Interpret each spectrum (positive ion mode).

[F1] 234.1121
# abundant
234.1123 [precursor]
# less abundant
190.0861 [C11H12NO2+ (C2H4O lost)]
# low abundance
130.0652 [C9H8N+ (C4H8O3 lost)] / 158.0600 [C10H8NO+ (C3H8O2 lost)] / 174.0913 [C11H12NO+ (C2H4O2 lost)] / 174.1491 / 177.1146 / 190.1213 / 202.0860 [C12H12NO2+ (CH4O lost)] / 202.1444 / 203.0945 / 204.0660 [C11H10NO3+ (C2H6 lost)] / 219.0887
ID: Ion formula C13H16NO3+; adduct and structure open. (p = 0.93). RT = 37 s

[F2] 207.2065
# abundant
104.1073 [C5H14NO+ (C5H13NO lost)]
# less abundant
147.0440
# low abundance
91.0547 / 95.0860 [C7H11+ (C3H16N2O2 lost)] / 119.0493 / 164.0466 / 175.0389 / 179.0702
ID: Ion formula C10H27N2O2+; adduct and structure open. (p = 0.98). RT = 40 s

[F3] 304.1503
# abundant
185.0920 [C8H13N2O3+ (C4H9NO3 lost)] / 286.1394 [C12H20N3O5+ (H2O lost)]
# less abundant
114.0552 [C5H8NO2+ (C7H14N2O4 lost)]
# low abundance
118.9718 / 141.1020 [C7H13N2O+ (C5H9NO5 lost)] / 168.1138 [C8H14N3O+ (C4H8O5 lost)] / 196.1087 [C9H14N3O2+ (C3H8O4 lost)] / 216.9924 / 220.9339 / 304.1506 [precursor]
ID: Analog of Deoxymugineic acid (DMA) (O=C(O)C(O)CCNC(CCN1CCC1C(=O)O)C(=O)O); mass difference -0.9840, +HN -O. (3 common, 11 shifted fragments) Ion C12H22N3O6+, neutral C12H21N3O6. Likely change: O replaced by NH (such as acid to amide). The formula is firmer than the structure. RT = 73 s

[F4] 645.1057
# abundant
293.0416 [C15H10NaO5+]
# less abundant
199.0218 [C6H8NaO6+] / 375.0533 [C12H16NaO12+] / 469.0727
# low abundance
76.0562 / 119.0103 [C5H4NaO2+] / 165.0106 / 172.9408 / 257.0634 [C9H14NaO7+] / 324.7513 / 612.0750
ID: Likely formula C27H26O17 ([M+Na]+, ion C27H26NaO17+). (p = 0.94). RT = 192 s

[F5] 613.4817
# abundant
79.0547 [C6H7+] / 81.0704 [C6H9+] / 91.0548 [C7H7+] / 93.0703 [C7H9+] / 95.0859 [C7H11+] / 107.0858 [C8H11+] / 109.1015 [C8H13+] / 119.0856 [C9H11+] / 121.1012 [C9H13+] / 133.1012 [C10H13+] / 135.1167 [C10H15+] / 145.1008 [C11H13+] / 147.1168 [C11H15+] / 149.1321 [C11H17+] / 159.1166 [C12H15+] / 173.1325 [C13H17+] / 335.2578 [C21H35O3+] / 613.4816 [precursor]
ID: Likely formula C39H64O5 ([M+H]+, ion C39H65O5+). Class: Glycerolipids. (p = 0.95). RT = 518 s

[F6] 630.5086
# abundant
81.0705 [C6H9+] / 93.0703 [C7H9+] / 95.0860 [C7H11+] / 335.2576 [C21H35O3+]
# less abundant
79.0549 [C6H7+] / 91.0546 [C7H7+] / 105.0702 [C8H9+] / 107.0859 [C8H11+] / 109.1016 [C8H13+] / 119.0858 [C9H11+] / 121.1014 [C9H13+] / 131.0858 [C10H11+] / 133.1012 [C10H13+] / 135.1166 [C10H15+] / 145.1012 [C11H13+] / 149.1325 [C11H17+] / 159.1168 [C12H15+] / 261.2216 [C18H29O+]
ID: Level 3: DG 18:3_18:3 | C39H64O5 | [M+NH4]+. RT = 702 s

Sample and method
Organism: Stachytarpheta cayennensis
Mass spectrometer: Q Exactive
Extract: methanol-water (4:1)
Latitude and longitude as deposited: 21.62 N, 158.02 W
Material: plant
Method: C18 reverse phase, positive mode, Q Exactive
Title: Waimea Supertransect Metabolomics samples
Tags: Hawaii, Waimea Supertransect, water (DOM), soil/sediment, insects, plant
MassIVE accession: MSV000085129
